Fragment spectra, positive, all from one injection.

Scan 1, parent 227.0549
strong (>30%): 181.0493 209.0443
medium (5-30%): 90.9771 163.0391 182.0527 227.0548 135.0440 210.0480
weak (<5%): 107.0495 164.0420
Assigned ions: 209.0443 C10H9O5+, 181.0493 C9H9O4+, 163.0391 C9H7O3+, 135.0440 C8H7O2+. C10H11O6+; most likely C10H10O6 as [M+H]+. No structure assigned. Observed at 485 s.

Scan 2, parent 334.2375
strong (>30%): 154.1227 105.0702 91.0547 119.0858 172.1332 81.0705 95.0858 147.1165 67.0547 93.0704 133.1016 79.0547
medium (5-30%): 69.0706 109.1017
Assigned ions: 172.1332 C9H18NO2+, 154.1227 C9H16NO+, 119.0858 C9H11+, 105.0702 C8H9+, 91.0547 C7H7+, 81.0705 C6H9+. The ion is C20H32NO3+. Observed at 488 s.

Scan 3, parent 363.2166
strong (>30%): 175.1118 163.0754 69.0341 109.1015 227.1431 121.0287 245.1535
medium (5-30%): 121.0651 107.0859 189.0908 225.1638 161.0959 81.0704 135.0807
C21H31O5+; most likely C21H30O5 as [M+H]+. No structure assigned. Observed at 490 s.

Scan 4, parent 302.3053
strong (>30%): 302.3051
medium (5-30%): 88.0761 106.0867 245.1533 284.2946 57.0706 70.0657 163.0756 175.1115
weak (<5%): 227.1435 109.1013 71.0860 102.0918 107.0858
The ion is C18H40NO2+. Observed at 491 s.

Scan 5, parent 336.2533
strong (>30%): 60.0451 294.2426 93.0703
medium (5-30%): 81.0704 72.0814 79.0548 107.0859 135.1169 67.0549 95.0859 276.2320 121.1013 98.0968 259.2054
The ion is C20H34NO3+. Observed at 493 s.

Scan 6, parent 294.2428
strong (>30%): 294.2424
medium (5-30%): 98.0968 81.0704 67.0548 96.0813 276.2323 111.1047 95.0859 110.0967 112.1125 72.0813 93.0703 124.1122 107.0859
Main product ions: 276.2323 C18H30NO+, 98.0968 C6H12N+, 96.0813 C6H10N+, 95.0859 C7H11+, 81.0704 C6H9+, 67.0548 C5H7+. The ion is C18H32NO2+. Possibly an in-source product of scan 5. Observed at 494 s.

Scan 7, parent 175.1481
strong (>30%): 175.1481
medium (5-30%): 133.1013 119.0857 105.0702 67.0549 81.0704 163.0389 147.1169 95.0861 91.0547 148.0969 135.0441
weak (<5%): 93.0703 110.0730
The ion is C13H19+. Observed at 498 s.

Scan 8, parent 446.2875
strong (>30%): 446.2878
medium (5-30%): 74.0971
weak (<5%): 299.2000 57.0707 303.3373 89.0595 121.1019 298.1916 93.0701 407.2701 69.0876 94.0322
The ion is C24H41NNaO5+. This ion alone may not settle the call. Observed at 499 s.

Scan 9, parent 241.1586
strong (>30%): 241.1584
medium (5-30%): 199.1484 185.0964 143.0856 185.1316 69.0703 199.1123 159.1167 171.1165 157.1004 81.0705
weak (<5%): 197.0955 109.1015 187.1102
The ion is C17H21O+. Observed at 502 s.

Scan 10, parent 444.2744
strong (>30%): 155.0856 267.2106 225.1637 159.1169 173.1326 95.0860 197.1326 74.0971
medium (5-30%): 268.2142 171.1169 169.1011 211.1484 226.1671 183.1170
The ion is C26H38NO5+. Observed at 506 s.

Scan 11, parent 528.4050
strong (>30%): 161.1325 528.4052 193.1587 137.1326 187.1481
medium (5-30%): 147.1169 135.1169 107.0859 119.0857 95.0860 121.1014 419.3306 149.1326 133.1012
Fragments: 193.1587 C13H21O+, 161.1325 C12H17+. The ion is C33H54NO4+. Observed at 507 s.

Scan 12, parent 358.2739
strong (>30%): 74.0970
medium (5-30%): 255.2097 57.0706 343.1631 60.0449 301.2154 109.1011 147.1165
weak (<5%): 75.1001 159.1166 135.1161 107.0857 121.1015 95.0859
The ion is C23H36NO2+. This ion alone may not settle the call. Observed at 513 s.

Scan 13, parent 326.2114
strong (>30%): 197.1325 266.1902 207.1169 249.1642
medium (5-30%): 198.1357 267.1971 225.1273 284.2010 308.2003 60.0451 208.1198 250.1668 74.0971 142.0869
Peaks explained: 284.2010 C19H26NO+, 266.1902 C19H24N+, 249.1642 C19H21+, 225.1273 C16H17O+, 207.1169 C16H15+, 197.1325 C15H17+. C21H28NO2+; most likely C21H27NO2 as [M+H]+. No structure assigned. Observed at 514 s.

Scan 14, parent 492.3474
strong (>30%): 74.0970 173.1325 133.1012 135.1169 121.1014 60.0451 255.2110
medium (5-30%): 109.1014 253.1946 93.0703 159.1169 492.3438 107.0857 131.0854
Ion formula probably C32H46NO3+. This ion alone may not settle the call. Observed at 517 s.

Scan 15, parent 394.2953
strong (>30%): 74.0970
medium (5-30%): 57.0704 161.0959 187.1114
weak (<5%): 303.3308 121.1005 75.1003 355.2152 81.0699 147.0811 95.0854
The ion is C23H40NO4+. Observed at 518 s.

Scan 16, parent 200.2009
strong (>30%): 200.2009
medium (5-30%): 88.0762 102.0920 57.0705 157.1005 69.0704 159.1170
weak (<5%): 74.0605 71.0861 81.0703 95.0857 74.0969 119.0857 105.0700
Fragments: 102.0920 C5H12NO+, 88.0762 C4H10NO+. C12H26NO+; most likely C12H25NO as [M+H]+. No structure assigned. Observed at 519 s.
Structure candidates for C12H25NO [M+H]+, most likely first: 30% Dodecanamide, CCCCCCCCCCCC(N)=O; 70% other

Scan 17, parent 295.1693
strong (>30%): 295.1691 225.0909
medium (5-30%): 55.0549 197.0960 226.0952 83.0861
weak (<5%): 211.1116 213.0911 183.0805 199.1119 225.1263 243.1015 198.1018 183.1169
The ion is C20H23O2+. Observed at 521 s.

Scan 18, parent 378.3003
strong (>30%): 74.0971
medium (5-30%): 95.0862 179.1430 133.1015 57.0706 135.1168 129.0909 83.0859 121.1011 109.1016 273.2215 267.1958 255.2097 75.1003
The ion is C23H40NO3+. Observed at 522 s.

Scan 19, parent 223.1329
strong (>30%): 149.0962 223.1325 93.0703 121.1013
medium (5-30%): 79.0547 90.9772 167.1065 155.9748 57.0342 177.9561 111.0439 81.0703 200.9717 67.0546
The ion is C13H19O3+. Observed at 525 s.

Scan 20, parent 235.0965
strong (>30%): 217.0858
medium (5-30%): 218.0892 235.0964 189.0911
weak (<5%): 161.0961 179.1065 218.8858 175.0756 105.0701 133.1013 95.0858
The ion is C13H15O4+. Observed at 526 s.

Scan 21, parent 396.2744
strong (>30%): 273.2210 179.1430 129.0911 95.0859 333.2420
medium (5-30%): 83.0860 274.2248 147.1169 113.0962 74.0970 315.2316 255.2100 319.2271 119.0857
C22H38NO5+; most likely C22H34O5 as [M+NH4]+. No structure assigned. Observed at 531 s.

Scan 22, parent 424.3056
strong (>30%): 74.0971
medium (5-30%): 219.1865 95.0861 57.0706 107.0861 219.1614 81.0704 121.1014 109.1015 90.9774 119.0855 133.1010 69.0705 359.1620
The ion is C24H42NO5+. Observed at 532 s.

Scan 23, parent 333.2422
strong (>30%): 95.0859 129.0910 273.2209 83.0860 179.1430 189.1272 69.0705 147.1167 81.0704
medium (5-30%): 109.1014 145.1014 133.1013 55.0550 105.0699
Peaks explained: 129.0910 C7H13O2+, 95.0859 C7H11+. The ion is C21H33O3+. Observed at 532 s.

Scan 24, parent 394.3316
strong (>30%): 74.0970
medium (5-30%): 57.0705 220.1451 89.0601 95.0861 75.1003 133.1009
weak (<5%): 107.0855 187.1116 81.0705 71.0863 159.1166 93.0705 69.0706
The ion is C24H44NO3+. Observed at 535 s.

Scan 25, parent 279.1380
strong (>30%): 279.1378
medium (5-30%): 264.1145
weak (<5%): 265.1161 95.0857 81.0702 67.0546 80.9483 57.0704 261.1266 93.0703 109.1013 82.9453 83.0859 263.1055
Main product ions: 109.1013 C8H13+, 95.0857 C7H11+, 93.0703 C7H9+, 81.0702 C6H9+, 67.0546 C5H7+, 57.0704 C4H9+. The ion is C19H19O2+. Observed at 535 s.

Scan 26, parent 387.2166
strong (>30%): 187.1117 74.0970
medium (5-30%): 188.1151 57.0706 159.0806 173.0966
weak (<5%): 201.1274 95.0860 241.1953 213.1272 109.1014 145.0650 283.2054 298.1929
Main product ions: 187.1117 C13H15O+, 159.0806 C11H11O+, 57.0706 C4H9+. C23H31O5+; most likely C23H30O5 as [M+H]+. No structure assigned. Likely class: Prenol lipids. Observed at 536 s.

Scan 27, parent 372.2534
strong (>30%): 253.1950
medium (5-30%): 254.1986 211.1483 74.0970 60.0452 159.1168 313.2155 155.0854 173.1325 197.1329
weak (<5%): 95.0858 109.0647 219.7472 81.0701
Fragment formulas: 253.1950 C19H25+, 211.1483 C16H19+, 159.1168 C12H15+, 155.0854 C12H11+, 74.0970 C4H12N+, 60.0452 C2H6NO+. C23H34NO3+; most likely C23H33NO3 as [M+H]+. No structure assigned. Likely class: Prenol lipids. Observed at 537 s.
Structure candidates for C23H33NO3 [M+H]+, most likely first: 12% COC(=O)C1(C)CCCC2(C)c3ccc(C(C)C)cc3C(NC(C)=O)CC12 (in silico); 88% other

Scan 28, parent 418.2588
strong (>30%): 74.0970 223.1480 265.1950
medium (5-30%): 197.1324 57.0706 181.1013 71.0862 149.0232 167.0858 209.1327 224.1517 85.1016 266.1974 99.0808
Main product ions: 265.1950 C20H25+, 223.1480 C17H19+, 197.1324 C15H17+. The ion is C24H36NO5+. Observed at 539 s.

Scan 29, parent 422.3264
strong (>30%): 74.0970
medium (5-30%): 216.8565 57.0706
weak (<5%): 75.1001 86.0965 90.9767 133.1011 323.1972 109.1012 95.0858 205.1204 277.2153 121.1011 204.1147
The ion is C25H44NO4+. Observed at 542 s.

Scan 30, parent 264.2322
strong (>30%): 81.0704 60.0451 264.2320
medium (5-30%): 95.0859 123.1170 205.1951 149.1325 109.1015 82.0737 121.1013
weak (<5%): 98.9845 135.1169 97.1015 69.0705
The ion is C17H30NO+. Observed at 543 s.
Structure candidates for C17H29NO [M+H]+, most likely first: 16% CC(=O)NC1(C)CCC(C(C)=CC=CC(C)C)CC1; 6% CC(=O)NC(C)(CCC=C(C)C)C1CC=C(C)CC1 (in silico); 4% CC(=O)NC12CCCC(C)(CCC3C1CC3(C)C)C2; 74% other

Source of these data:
Source given for the study: environmental samples
MS platform: Q Exactive HF
Preparation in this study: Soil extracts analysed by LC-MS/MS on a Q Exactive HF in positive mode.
Run details: material: forest soil; setting: forest; method: positive mode LC-MS/MS, Q Exactive HF
Project: Tuebingen Forest Soil Meta-Metabolome
Tags: Soil, Meta-Metabolome
MassIVE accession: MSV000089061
